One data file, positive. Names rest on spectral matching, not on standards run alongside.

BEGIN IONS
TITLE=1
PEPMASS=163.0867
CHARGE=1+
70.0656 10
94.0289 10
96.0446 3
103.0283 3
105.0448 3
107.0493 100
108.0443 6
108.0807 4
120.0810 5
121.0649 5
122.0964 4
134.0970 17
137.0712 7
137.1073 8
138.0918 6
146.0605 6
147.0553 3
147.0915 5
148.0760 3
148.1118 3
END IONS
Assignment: Composition C9H11N2O+; not identified further. (p = 0.94). Retention time: 59 s.
Annotated peaks: m/z 146.0605 C9H8NO+ (loss of NH3); m/z 137.0712 C7H9N2O+ (loss of C2H2); m/z 121.0649 C8H9O+ (loss of CH2N2); m/z 120.0810 C8H10N+ (loss of HNCO); m/z 108.0807 C7H10N+ (loss of C2HNO); m/z 108.0443 C6H6NO+ (loss of C3H5N); m/z 107.0493 C7H7O+ (loss of C2H4N2); m/z 94.0289 C5H4NO+ (loss of C4H7N); m/z 70.0656 C4H8N+ (loss of C5H3NO)

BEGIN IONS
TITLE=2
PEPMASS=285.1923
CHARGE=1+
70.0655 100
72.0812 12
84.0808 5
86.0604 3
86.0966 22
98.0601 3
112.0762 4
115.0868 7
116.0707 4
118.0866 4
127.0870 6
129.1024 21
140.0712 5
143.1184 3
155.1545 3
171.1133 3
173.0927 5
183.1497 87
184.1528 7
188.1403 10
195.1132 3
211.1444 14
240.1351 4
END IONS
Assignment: C13H24N4O3, [M+H]+: Melanostatin or an isomer (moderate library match). CC(C)CC(NC(=O)C1CCCN1)C(=O)NCC(N)=O. Retention time: 54 s.
Annotated peaks: m/z 211.1444 C11H19N2O2+ (loss of C2H6N2O); m/z 188.1403 C8H18N3O2+ (loss of C5H7NO); m/z 183.1497 C10H19N2O+ (loss of C3H6N2O2); m/z 171.1133 C8H15N2O2+ (loss of C5H10N2O); m/z 143.1184 C7H15N2O+ (loss of C6H10N2O2); m/z 86.0966 C5H12N+ (loss of C8H13N3O3); m/z 70.0655 C4H8N+

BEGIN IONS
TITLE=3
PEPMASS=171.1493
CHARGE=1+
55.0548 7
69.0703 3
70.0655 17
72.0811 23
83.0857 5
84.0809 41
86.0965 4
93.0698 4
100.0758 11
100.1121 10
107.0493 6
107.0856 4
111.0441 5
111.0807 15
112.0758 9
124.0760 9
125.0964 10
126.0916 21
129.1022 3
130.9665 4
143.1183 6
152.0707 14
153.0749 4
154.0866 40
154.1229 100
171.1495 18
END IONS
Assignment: Likely formula C9H18N2O ([M+H]+, ion C9H19N2O+). (p = 0.97). Retention time: 53 s.
Annotated peaks: m/z 171.1495 precursor; m/z 154.1229 C9H16NO+ (loss of NH3); m/z 143.1183 C7H15N2O+ (loss of C2H4); m/z 126.0916 C7H12NO+ (loss of C2H7N); m/z 125.0964 C8H13O+ (loss of CH6N2); m/z 112.0758 C6H10NO+ (loss of C3H9N); m/z 111.0807 C7H11O+ (loss of C2H8N2); m/z 100.1121 C6H14N+ (loss of C3H5NO); m/z 100.0758 C5H10NO+ (loss of C4H9N); m/z 84.0809 C5H10N+ (loss of C4H9NO); m/z 83.0857 C6H11+ (loss of C3H8N2O); m/z 72.0811 C4H10N+ (loss of C5H9NO); m/z 70.0655 C4H8N+ (loss of C5H11NO); m/z 55.0548 C4H7+ (loss of C5H12N2O)

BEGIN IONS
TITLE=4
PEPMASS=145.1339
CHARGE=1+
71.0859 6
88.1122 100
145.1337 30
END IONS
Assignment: Likely formula C7H16N2O ([M+H]+, ion C7H17N2O+). (p = 0.99). Retention time: 55 s.
Annotated peaks: m/z 145.1337 precursor; m/z 88.1122 C5H14N+ (loss of C2H3NO); m/z 71.0859 C5H11+ (loss of C2H6N2O)

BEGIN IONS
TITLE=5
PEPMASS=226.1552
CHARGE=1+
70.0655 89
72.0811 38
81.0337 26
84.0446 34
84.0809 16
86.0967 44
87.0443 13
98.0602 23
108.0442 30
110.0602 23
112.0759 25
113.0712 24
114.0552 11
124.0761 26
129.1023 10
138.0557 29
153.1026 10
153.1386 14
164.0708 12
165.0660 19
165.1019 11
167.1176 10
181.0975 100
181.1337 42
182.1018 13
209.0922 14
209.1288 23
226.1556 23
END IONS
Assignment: Composition C11H20N3O2+; not identified further. (p = 0.91). Retention time: 55 s.
Annotated peaks: m/z 226.1556 precursor; m/z 209.1288 C11H17N2O2+ (loss of NH3); m/z 181.1337 C10H17N2O+ (loss of CH3NO); m/z 181.0975 C9H13N2O2+ (loss of C2H7N); m/z 167.1176 C9H15N2O+ (loss of C2H5NO); m/z 165.1019 C9H13N2O+ (loss of C2H7NO); m/z 153.1386 C9H17N2+ (loss of C2H3NO2); m/z 153.1026 C8H13N2O+ (loss of C3H7NO); m/z 138.0557 C7H8NO2+ (loss of C4H12N2); m/z 129.1023 C6H13N2O+ (loss of C5H7NO); m/z 124.0761 C7H10NO+ (loss of C4H10N2O); m/z 114.0552 C5H8NO2+ (loss of C6H12N2); m/z 113.0712 C5H9N2O+ (loss of C6H11NO); m/z 112.0759 C6H10NO+ (loss of C5H10N2O); m/z 110.0602 C6H8NO+ (loss of C5H12N2O); m/z 108.0442 C6H6NO+ (loss of C5H14N2O); m/z 98.0602 C5H8NO+ (loss of C6H12N2O); m/z 87.0443 C4H7O2+ (loss of C7H13N3); m/z 86.0967 C5H12N+ (loss of C6H8N2O2); m/z 84.0809 C5H10N+ (loss of C6H10N2O2); m/z 84.0446 C4H6NO+ (loss of C7H14N2O); m/z 81.0337 C5H5O+ (loss of C6H15N3O); m/z 72.0811 C4H10N+ (loss of C7H10N2O2); m/z 70.0655 C4H8N+ (loss of C7H12N2O2)

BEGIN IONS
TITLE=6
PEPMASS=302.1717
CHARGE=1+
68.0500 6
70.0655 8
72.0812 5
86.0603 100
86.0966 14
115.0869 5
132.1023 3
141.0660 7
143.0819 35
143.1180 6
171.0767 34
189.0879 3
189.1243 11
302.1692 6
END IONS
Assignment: Likely formula C13H23N3O5 ([M+H]+, ion C13H24N3O5+). (p = 0.98). Retention time: 58 s.
Annotated peaks: m/z 302.1692 precursor; m/z 189.1243 C8H17N2O3+ (loss of C5H7NO2); m/z 171.0767 C7H11N2O3+ (loss of C6H13NO2); m/z 143.1180 C7H15N2O+ (loss of C6H9NO4); m/z 143.0819 C6H11N2O2+ (loss of C7H13NO3); m/z 141.0660 C6H9N2O2+ (loss of C7H15NO3); m/z 115.0869 C5H11N2O+ (loss of C8H13NO4); m/z 86.0966 C5H12N+; m/z 86.0603 C4H8NO+; m/z 72.0812 C4H10N+; m/z 70.0655 C4H8N+; m/z 68.0500 C4H6N+
Possible structures for C13H23N3O5 [M+H]+ (probability): CC(C)CC(NC(=O)CNC(=O)C1CC(O)CN1)C(=O)O (in silico) (0.10); CCC(C)C(NC(=O)CNC(=O)C1CC(O)CN1)C(=O)O (in silico) (0.06); not listed (0.84)

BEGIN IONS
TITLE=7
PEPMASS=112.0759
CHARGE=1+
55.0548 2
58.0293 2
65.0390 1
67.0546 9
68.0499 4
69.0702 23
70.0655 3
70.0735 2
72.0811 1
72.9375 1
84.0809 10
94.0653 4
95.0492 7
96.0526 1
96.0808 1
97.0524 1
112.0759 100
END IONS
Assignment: Composition C6H10NO+; not identified further. (p = 1.00). Retention time: 55 s.
Annotated peaks: m/z 112.0759 precursor; m/z 95.0492 C6H7O+ (loss of NH3); m/z 94.0653 C6H8N+ (loss of H2O); m/z 84.0809 C5H10N+ (loss of CO); m/z 70.0655 C4H8N+ (loss of C2H2O); m/z 69.0702 C5H9+ (loss of HNCO); m/z 68.0499 C4H6N+ (loss of C2H4O); m/z 67.0546 C5H7+ (loss of CH3NO); m/z 58.0293 C2H4NO+ (loss of C4H6); m/z 55.0548 C4H7+ (loss of C2H3NO)

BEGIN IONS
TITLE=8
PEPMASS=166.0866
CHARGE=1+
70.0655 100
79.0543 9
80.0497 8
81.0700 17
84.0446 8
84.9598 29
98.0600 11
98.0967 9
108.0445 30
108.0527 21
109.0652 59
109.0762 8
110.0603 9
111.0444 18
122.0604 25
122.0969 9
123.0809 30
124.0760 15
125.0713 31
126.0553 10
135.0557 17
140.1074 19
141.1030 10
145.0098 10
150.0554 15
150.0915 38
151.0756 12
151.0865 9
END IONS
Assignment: Composition C9H12NO2+; not identified further. (p = 0.99). Retention time: 58 s.
Annotated peaks: m/z 150.0554 C8H8NO2+ (loss of CH4); m/z 126.0553 C6H8NO2+ (loss of C3H4); m/z 124.0760 C7H10NO+ (loss of C2H2O); m/z 123.0809 C8H11O+ (loss of HNCO); m/z 122.0969 C8H12N+ (loss of CO2); m/z 122.0604 C7H8NO+ (loss of C2H4O); m/z 111.0444 C6H7O2+ (loss of C3H5N); m/z 110.0603 C6H8NO+ (loss of C3H4O); m/z 109.0652 C7H9O+ (loss of C2H3NO); m/z 108.0445 C6H6NO+ (loss of C3H6O); m/z 98.0600 C5H8NO+ (loss of C4H4O); m/z 84.0446 C4H6NO+ (loss of C5H6O); m/z 81.0700 C6H9+ (loss of C3H3NO2); m/z 80.0497 C5H6N+ (loss of C4H6O2); m/z 79.0543 C6H7+ (loss of C3H5NO2); m/z 70.0655 C4H8N+ (loss of C5H4O2)

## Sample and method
Organism or sample type: Homo sapiens
MS platform: Q Exactive
Sample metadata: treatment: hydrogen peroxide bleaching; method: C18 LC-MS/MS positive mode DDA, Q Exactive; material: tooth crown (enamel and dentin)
Data set: phase 3 300 human teeth samples
